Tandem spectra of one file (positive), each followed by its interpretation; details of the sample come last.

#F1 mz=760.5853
- Low, up to 8%: 86.0971, 124.9994 [C2H6O4P+], 183.9386, 185.0757, 186.0800, 204.1437, 279.2358, 463.2815, 473.3100, 609.5029, 742.5121, 757.4731, 757.5311, 758.4134, 758.4611, 758.5659
- High, over 33%: 184.0739 [C5H15NO4P+], 760.5825 [C42H83NO8P+ precursor]
What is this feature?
[M+H]+ of PC 34:1, C42H82NO8P (rule-based lipid annotation). RT = 11.6 min

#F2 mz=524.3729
- Low, up to 8%: 149.0967 [C10H13O+], 243.1458, 259.1122, 319.1957, 355.2209, 506.3562, 521.3406
- Mid, 8 to 33%: 104.1077 [C5H14NO+], 131.0036, 197.1195, 263.2353, 337.2049, 341.3060 [C21H41O3+], 374.7620, 375.2608
- High, over 33%: 184.0739 [C5H15NO4P+], 374.2589, 524.3723 [C26H55NO7P+ precursor]
Identity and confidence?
Lipid: LPC 18:0 (C26H54NO7P, [M+H]+). RT = 9.1 min

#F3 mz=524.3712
- Low, up to 8%: 97.0988, 155.0127, 173.1286, 183.0995, 185.0753, 186.0835, 217.2010, 265.1282, 377.2273, 506.3600 [C26H53NO6P+ (loss of H2O)], 508.3003, 521.3298, 522.3769
- Mid, 8 to 33%: 104.1068 [C5H14NO+], 341.3030, 507.3722
- High, over 33%: 184.0745, 524.3695 [C26H55NO7P+ precursor]
Which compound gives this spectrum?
Level 3: LPC 18:0 | C26H54NO7P | [M+H]+. RT = 8.9 min

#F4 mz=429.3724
- Low, up to 8%: 95.0841, 111.0429, 149.0965 [C10H13O+], 163.1126 [C11H15O+], 166.0967, 176.0827, 177.0925, 179.1078, 191.1091, 201.1269 [C14H17O+], 205.1231 [C13H17O2+], 219.1390 [C14H19O2+], 233.1485, 303.2387, 411.3635 [C29H47O+ (loss of H2O)], 427.3100
- Mid, 8 to 33%: 165.0910 [C10H13O2+]
- High, over 33%: 429.3720 [C29H49O2+ precursor]
Which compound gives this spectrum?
Composition C29H49O2+; not identified further. RT = 12.6 min

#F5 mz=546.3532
- Low, up to 8%: 86.0956 [C5H12N+], 105.1109, 146.9820 [C2H5NaO4P+], 184.0745, 240.1000, 341.3048 [C21H41O3+], 342.3087, 443.2491, 485.2632, 489.2839, 525.2979, 543.3421, 543.8494, 544.3316
- Mid, 8 to 33%: 104.1071 [C5H14NO+], 488.2847
- High, over 33%: 487.2794 [C23H45NaO7P+ (loss of C3H9N)], 546.3526 [C26H54NNaO7P+ precursor]
Identity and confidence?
Lipid LPC 18:0 (C26H54NO7P, [M+Na]+), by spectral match. Belongs to lysophosphatidylcholine. RT = 8.4 min

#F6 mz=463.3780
- Low, up to 8%: 97.1008 [C7H13+], 125.0598 [C7H9O2+], 127.0759 [C7H11O2+], 140.0790, 151.0782, 167.0705 [C9H11O3+], 175.1489 [C13H19+], 177.0913 [C11H13O2+], 319.3033, 347.3311 [C24H43O+], 373.3073, 403.3566 [C27H47O2+ (loss of C2H4O2)], 417.3686, 418.3711, 446.3739
- Mid, 8 to 33%: 139.0751 [C8H11O2+], 445.3686 [C29H49O3+ (loss of H2O)]
- High, over 33%: 463.3779 [C29H51O4+ precursor]
What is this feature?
Composition C29H51O4+; not identified further. RT = 11.8 min

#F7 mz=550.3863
- Low, up to 8%: 104.1074 [C5H14NO+], 109.0996, 118.9930, 176.9920, 185.0790, 219.2095, 339.1942, 342.3098, 385.2343 [C17H38O7P+], 488.2829, 489.2829, 532.2425, 548.3492
- Mid, 8 to 33%: 124.9992 [C2H6O4P+], 547.3589, 548.3812
- High, over 33%: 184.0741 [C5H15NO4P+], 550.3870 [C28H57NO7P+ precursor]
What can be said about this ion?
Level 3: LPC 20:1 | C28H56NO7P | [M+H]+. The chain is known only by its carbons and double bonds. RT = 8.5 min

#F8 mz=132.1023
- Low, up to 8%: 88.0482, 90.0550 [C3H8NO2+ (loss of C3H6)], 112.0683, 113.9648, 115.0802
- Mid, 8 to 33%: 98.0077
- High, over 33%: 86.0961 [C5H12N+ (loss of CH2O2)], 132.1026 [C6H14NO2+ precursor]
Identity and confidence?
C6H14NO2+; most likely C6H13NO2 as [M+H]+. No structure assigned. Likely class: Carboxylic acids and derivatives. RT = 10.7 min.
Structure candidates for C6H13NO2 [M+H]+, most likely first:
  Leucine, CC(C)CC(N)C(=O)O (49%)
  2-(propylamino)propanoic acid, CCCNC(C)C(=O)O (4%)
  2-(propan-2-ylamino)propanoic acid, CC(C)NC(C)C(=O)O (4%)
  not listed (43%)

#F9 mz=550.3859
- Low, up to 8%: 135.1154, 165.0910, 185.0743, 251.1988, 271.1691, 367.3197, 487.2858, 488.2880, 532.3792 [C28H55NO6P+ (loss of H2O)], 535.3286, 535.3986, 548.3053, 548.4592
- Mid, 8 to 33%: 104.1074 [C5H14NO+], 547.3563, 548.3721
- High, over 33%: 184.0738 [C5H15NO4P+], 550.3848 [C28H57NO7P+ precursor]
Which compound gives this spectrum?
Lipid: LPC 20:1 (C28H56NO7P, [M+H]+). RT = 8.5 min

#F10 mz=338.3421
- Low, up to 8%: 81.0693 [C6H9+], 83.0850 [C6H11+], 97.1011 [C7H13+], 100.0752 [C5H10NO+], 111.1171 [C8H15+], 114.0911 [C6H12NO+], 121.1014 [C9H13+], 128.1075 [C7H14NO+], 135.1171 [C10H15+], 142.1227 [C8H16NO+], 149.1327 [C11H17+], 153.1275 [C10H17O+], 212.2010 [C13H26NO+], 240.2340, 303.3045 [C22H39+ (loss of H2O + NH3)], 322.3193
- Mid, 8 to 33%: 321.3149 [C22H41O+ (loss of NH3)]
- High, over 33%: 338.3419 [C22H44NO+ precursor]
Identity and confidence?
[M+H]+ of FA 22:1 amide, C22H43NO; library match, given at the level the spectrum supports. (fatty acid amide). RT = 11.5 min

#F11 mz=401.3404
- Low, up to 8%: 95.0859 [C7H11+], 183.0617, 185.1149, 185.1371, 247.1636, 259.2472, 367.2721
- Mid, 8 to 33%: 159.1189, 166.0748, 173.1409, 175.1520, 268.3060, 276.2420, 365.3218 [C27H41+ (loss of 2 H2O)], 384.3379 [C27H44O+•], 399.3107
- High, over 33%: 383.3307 [C27H43O+ (loss of H2O)], 401.3391 [C27H45O2+ precursor]
Best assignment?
Composition C27H45O2+; not identified further. RT = 10.5 min.
Structure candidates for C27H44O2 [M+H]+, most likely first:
  alfacalcidol, C=C1C(=CC=C2CCCC3(C)C2CCC3C(C)CCCC(C)C)CC(O)CC1O (29%)
  cholesta-5,7-dien-3beta,25-diol, CC(CCCC(C)(C)O)C1CCC2C3=CC=C4CC(O)CCC4(C)C3CCC21C (10%)
  7-Dehydrocholesterol 5,6-oxide, CC(C)CCCC(C)C1CCC2C3=CC4OC45CC(O)CCC5(C)C3CCC21C (10%)
  cholesta-5,7-dien-3beta,24S-diol, CC(C)C(O)CCC(C)C1CCC2C3=CC=C4CC(O)CCC4(C)C3CCC21C (9%)
  not listed (42%)

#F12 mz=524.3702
- Low, up to 8%: 131.0867, 145.0724, 149.1331 [C11H17+], 155.1119
- Mid, 8 to 33%: 104.1056, 125.0001 [C2H6O4P+], 135.1192, 227.1150 [C11H17NO4+•], 341.2997, 355.2168, 374.7571, 375.2594, 375.7628, 522.3590
- High, over 33%: 184.0723 [C5H15NO4P+], 337.2057, 374.2609, 524.3746 [C26H55NO7P+ precursor]
What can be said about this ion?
LPC 18:0, C26H54NO7P, [M+H]+; lysophosphatidylcholine by its class-specific fragments. RT = 9.1 min

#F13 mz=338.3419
- Low, up to 8%: 83.0854 [C6H11+], 85.1014 [C6H13+], 95.0860 [C7H11+], 97.1011 [C7H13+], 109.1018 [C8H13+], 111.0795 [C7H11O+], 111.1168 [C8H15+], 114.0917 [C6H12NO+], 121.1016 [C9H13+], 125.0964 [C8H13O+], 128.1079 [C7H14NO+], 135.1174 [C10H15+], 149.1318 [C11H17+], 198.1853 [C12H24NO+], 303.3055 [C22H39+ (loss of H2O + NH3)], 322.3179
- Mid, 8 to 33%: 321.3157 [C22H41O+ (loss of NH3)]
- High, over 33%: 338.3421 [C22H44NO+ precursor]
Identity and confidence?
FA 22:1 amide, C22H43NO, [M+H]+ (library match). (fatty acid amide). RT = 11.5 min

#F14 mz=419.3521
- Low, up to 8%: 111.1174, 125.0606 [C7H9O2+], 141.0578, 154.0573, 193.1761, 308.2323, 372.1931, 417.3022, 417.4567
- High, over 33%: 153.0547 [C8H9O3+], 419.3528 [C27H47O3+ precursor]
What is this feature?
C27H47O3+; most likely C27H46O3 as [M+H]+. No structure assigned. RT = 12.4 min.
Structure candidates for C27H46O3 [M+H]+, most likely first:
  CCCCCCCCCCCCCCCCCCCCC1=CC(=O)C=C(OC)C1=O (in silico) (8%)
  COc1c(O)cc(O)cc1CCC(C)CCCC(C)CCCC(C)CCC=C(C)C (4%)
  not listed (88%)

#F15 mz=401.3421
- Low, up to 8%: 81.0696 [C6H9+], 95.0861 [C7H11+], 110.0693, 123.0793, 137.1336, 155.0138, 161.1334 [C12H17+], 175.1471, 203.1828, 281.2271, 299.2372 [C21H31O+], 365.3236, 384.3340, 399.3325
- Mid, 8 to 33%: 97.0654 [C6H9O+], 109.0647 [C7H9O+], 383.3329 [C27H43O+ (loss of H2O)]
- High, over 33%: 401.3415 [C27H45O2+ precursor]
What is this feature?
C27H45O2+; most likely C27H44O2 as [M+H]+. No structure assigned. Likely class: Steroids and steroid derivatives. RT = 9.8 min.
Structure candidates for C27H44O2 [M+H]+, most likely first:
  CC(C)CC(O)CC(C)C1CCC2C3CCC4=CC(=O)CCC4(C)C3CCC12C (23%)
  3-oxocholest-4-en-26-ol, CC(CO)CCCC(C)C1CCC2C3CCC4=CC(=O)CCC4(C)C3CCC12C (8%)
  CC(CCCC(C)(C)O)C1CCC2C3CC=C4CC(=O)CCC4(C)C3CCC12C (3%)
  not listed (66%)

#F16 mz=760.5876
- Low, up to 8%: 79.0534, 125.0020, 133.1014, 173.1183, 185.0791, 185.1721, 325.1770, 361.1934, 434.3353, 463.2742, 531.1431, 756.5570, 757.4973, 757.5580, 758.4398
- Mid, 8 to 33%: 758.5718
- High, over 33%: 184.0742 [C5H15NO4P+], 760.5839 [C42H83NO8P+ precursor]
What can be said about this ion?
phosphatidylcholine; PC 34:1; C42H82NO8P; [M+H]+. RT = 11.7 min

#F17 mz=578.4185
- Low, up to 8%: 124.9978, 128.0672, 148.1190, 166.0626 [C5H13NO3P+], 216.1219, 353.1626, 363.2868, 559.4030, 559.4664, 575.4734, 576.4503, 576.4853
- Mid, 8 to 33%: 104.1076 [C5H14NO+], 185.0784, 575.3963, 576.3851
- High, over 33%: 184.0738 [C5H15NO4P+], 578.4185 [C30H61NO7P+ precursor]
Identity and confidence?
Level 3: LPC 22:1 | C30H60NO7P | [M+H]+. The chain is known only by its carbons and double bonds. RT = 9.5 min

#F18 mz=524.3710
- Low, up to 8%: 125.0004 [C2H6O4P+], 185.0781, 186.0744, 197.0799 [C10H13O4+], 235.0979 [C13H15O4+], 258.1109 [C8H21NO6P+], 338.2072 [C15H33NO5P+], 346.2315, 507.3546, 521.2910, 521.3353, 521.3706, 522.3705
- Mid, 8 to 33%: 104.1063 [C5H14NO+], 341.3007, 374.2637
- High, over 33%: 184.0752 [C12H10NO+], 524.3706 [C26H55NO7P+ precursor]
Best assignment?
Composition C26H55NO7P+; not identified further. Likely class: Glycerophospholipids. RT = 8.9 min

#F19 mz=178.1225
- Low, up to 8%: 134.0718 [C9H10O+•]
- Mid, 8 to 33%: 118.0686, 119.0497 [C8H7O+ (loss of C3H9N)]
- High, over 33%: 178.1225 [C11H16NO+ precursor]
Identity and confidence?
Composition C11H16NO+; not identified further. RT = 14.4 min

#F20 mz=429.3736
- Low, up to 8%: 135.1156, 149.0964 [C10H13O+], 166.0959, 179.1083, 187.1135, 191.1081, 201.1271 [C14H17O+], 205.1218 [C13H17O2+], 215.1398, 219.1376 [C14H19O2+], 233.1553, 247.1718, 275.2029, 411.3627 [C29H47O+ (loss of H2O)]
- Mid, 8 to 33%: 163.1115 [C11H15O+], 165.0914 [C10H13O2+], 177.0900
- High, over 33%: 429.3729 [C29H49O2+ precursor]
Identity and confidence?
Composition C29H49O2+; not identified further. Likely class: Prenol lipids. RT = 12.7 min.
Structure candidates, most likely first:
  Cc1c(C)c2c(c(C)c1O)C=CC(C)(CCCC(C)CCCC(C)CCCC(C)C)O2 as [M+H]+ (12%)
  Tocopherylquinone, CC1=C(C)C(=O)C(CCC(C)(O)CCCC(C)CCCC(C)CCCC(C)C)=C(C)C1=O as [M+H-H2O]+ (9%)
  Cc1c(C)c2c(c(C)c1O)CCC(C)(CCCC(C)CCCC(C)CCCC(C)(C)O)O2 as [M+H-H2O]+ (4%)
  13-hydroxy-alpha-tocopherol, Cc1c(C)c2c(c(C)c1O)CCC(C)(CCCC(C)CCCC(C)CCCC(C)CO)O2 as [M+H-H2O]+ (3%)
  not listed (72%)

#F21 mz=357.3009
- Low, up to 8%: 91.0571, 123.1188, 149.1321 [C11H17+], 248.2424, 263.2414
- Mid, 8 to 33%: 83.0863 [C6H11+], 95.0864 [C7H11+], 97.1018 [C7H13+], 109.1019 [C8H13+], 121.1012 [C9H13+], 135.1171 [C10H15+], 247.2399, 266.2568, 283.2626 [C18H35O2+ (loss of C3H6O2)], 340.2926, 357.3000
- High, over 33%: 265.2541 [C18H33O+ (loss of C3H8O3)], 339.2899 [C21H39O3+ (loss of H2O)]
What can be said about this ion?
Tentative: MG 18:1 (C21H40O4, [M+H]+). Compound class: monoacylglycerol. RT = 9.6 min

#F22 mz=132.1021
- Low, up to 8%: 86.0606, 113.9612
- High, over 33%: 86.0963 [C5H12N+ (loss of CH2O2)], 132.1028 [C6H14NO2+ precursor]
Identity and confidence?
C6H14NO2+; most likely C6H13NO2 as [M+H]+. No structure assigned. Likely class: Carboxylic acids and derivatives. RT = 10.1 min.
Structure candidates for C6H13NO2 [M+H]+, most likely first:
  Leucine, CC(C)CC(N)C(=O)O (34%)
  Isoleucine, CCC(C)C(N)C(=O)O (5%)
  not listed (61%)

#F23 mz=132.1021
- Low, up to 8%: 86.0567, 88.9692
- Mid, 8 to 33%: 74.9735, 110.0172
- High, over 33%: 86.0958 [C5H12N+ (loss of CH2O2)], 132.1030 [C6H14NO2+ precursor]
Annotation?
C6H14NO2+; most likely C6H13NO2 as [M+H]+. No structure assigned. Likely class: Carboxylic acids and derivatives. RT = 9.0 min.
Structure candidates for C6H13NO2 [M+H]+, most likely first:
  Leucine, CC(C)CC(N)C(=O)O (14%)
  Isoleucine, CCC(C)C(N)C(=O)O (3%)
  not listed (83%)

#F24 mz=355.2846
- Low, up to 8%: 149.1346, 150.1360, 161.1327 [C12H17+], 163.1489 [C12H19+], 189.1677, 246.2291
- Mid, 8 to 33%: 81.0695 [C6H9+], 95.0862 [C7H11+], 109.1004 [C8H13+], 123.1167 [C9H15+], 151.1461, 165.1641 [C12H21+], 264.2420, 338.2768, 355.2848 [C21H39O4+ precursor]
- High, over 33%: 245.2267 [C18H29+], 263.2373 [C18H31O+ (loss of C3H8O3)], 337.2736 [C21H37O3+ (loss of H2O)]
Which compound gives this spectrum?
[M+H]+ of MG 18:2, C21H38O4; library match, given at the level the spectrum supports. Class: monoacylglycerol. RT = 9.0 min

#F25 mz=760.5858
- Low, up to 8%: 86.0982, 97.0986, 124.9994 [C2H6O4P+], 128.0176, 140.0842, 155.0821, 185.0787, 186.0678, 205.0892, 380.8811, 477.3299, 695.5105, 756.5091, 757.5189, 758.4590
- Mid, 8 to 33%: 758.5728, 760.5844 [C42H83NO8P+ precursor]
- High, over 33%: 184.0741 [C5H15NO4P+]
What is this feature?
[M+H]+ of PC 34:1, C42H82NO8P (rule-based lipid annotation). RT = 11.4 min

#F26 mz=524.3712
- Low, up to 8%: 81.0698 [C6H9+], 185.0713, 249.1251 [C11H22O4P+], 337.2089, 347.7730, 374.7611, 393.3378 [C25H45O3+], 461.3666, 521.3132, 522.3304, 522.3904
- Mid, 8 to 33%: 104.1081, 125.0004 [C2H6O4P+], 135.1187, 341.3087 [C24H39N+•], 374.2561
- High, over 33%: 184.0744 [C5H15NO4P+], 524.3730 [C26H55NO7P+ precursor]
Best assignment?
lysophosphatidylcholine; LPC 18:0; C26H54NO7P; [M+H]+. RT = 9.0 min

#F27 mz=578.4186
- Low, up to 8%: 125.0004 [C2H6O4P+], 185.0759, 258.1166, 336.2627, 389.3482, 395.3495, 536.3049, 557.4546, 559.3816, 560.4039, 564.3796, 575.4791
- Mid, 8 to 33%: 104.1084, 575.3865, 576.3931, 576.4793
- High, over 33%: 184.0750 [C12H10NO+], 578.4166 [C30H61NO7P+ precursor]
What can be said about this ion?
LPC 22:1, C30H60NO7P, [M+H]+; lysophosphatidylcholine by its class-specific fragments. Double-bond position and branching are not determined. RT = 9.4 min

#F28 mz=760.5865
- Low, up to 8%: 86.0948, 124.9994 [C2H6O4P+], 132.0959, 141.1283, 183.9092, 186.0822, 245.1861, 259.1619, 459.2434, 597.4520, 693.4695, 744.4882, 757.5100, 758.5087, 758.5726
- Mid, 8 to 33%: 185.0781, 760.5894 [C42H83NO8P+ precursor]
- High, over 33%: 184.0740 [C5H15NO4P+]
Best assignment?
Level 3: PC 34:1 | C42H82NO8P | [M+H]+. Only the total of carbons and double bonds is known. RT = 11.4 min

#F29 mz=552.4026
- Low, up to 8%: 86.0975, 95.0851 [C7H11+], 125.0036, 131.0560, 258.1051, 295.2512, 389.2618, 497.4424, 549.3199, 549.4199, 550.2901
- Mid, 8 to 33%: 104.1064 [C5H14NO+], 239.1062, 535.3987, 549.3697, 550.3779
- High, over 33%: 184.0742 [C5H15NO4P+], 552.4019 [C28H59NO7P+ precursor]
Which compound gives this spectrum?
[M+H]+ of LPC 20:0, C28H58NO7P (rule-based lipid annotation). RT = 9.3 min

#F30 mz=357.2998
- Low, up to 8%: 81.0690 [C6H9+], 83.0845, 107.0862 [C8H11+], 123.1172 [C9H15+], 151.1485 [C11H19+], 163.1494
- Mid, 8 to 33%: 95.0839, 109.1020 [C8H13+], 121.1004 [C9H13+], 135.1211, 247.2432 [C18H31+], 263.2362, 266.2535, 283.2632 [C18H35O2+ (loss of C3H6O2)], 340.2947, 357.3019 [C21H41O4+ precursor]
- High, over 33%: 265.2533 [C18H33O+ (loss of C3H8O3)], 339.2901 [C21H39O3+ (loss of H2O)]
Annotation?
[M+H]+ of C21H40O4. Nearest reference: MG 18:1; the fit is partial. Class: monoacylglycerol. RT = 9.6 min

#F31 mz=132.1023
- Low, up to 8%: 87.1001, 87.9767
- Mid, 8 to 33%: 92.9481
- High, over 33%: 86.0958 [C5H12N+ (loss of CH2O2)], 132.1023 [C6H14NO2+ precursor]
Best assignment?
C6H14NO2+; most likely C6H13NO2 as [M+H]+. No structure assigned. Likely class: Carboxylic acids and derivatives. RT = 11.8 min.
Structure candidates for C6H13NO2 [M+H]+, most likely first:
  Leucine, CC(C)CC(N)C(=O)O (34%)
  not listed (66%)

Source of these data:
Organism or sample type: Mus musculus
Acquired on: maXis
Preparation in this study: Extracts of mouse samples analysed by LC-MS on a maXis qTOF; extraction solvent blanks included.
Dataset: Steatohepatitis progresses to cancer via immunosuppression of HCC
Keywords: HCC, NAFLD, NASH
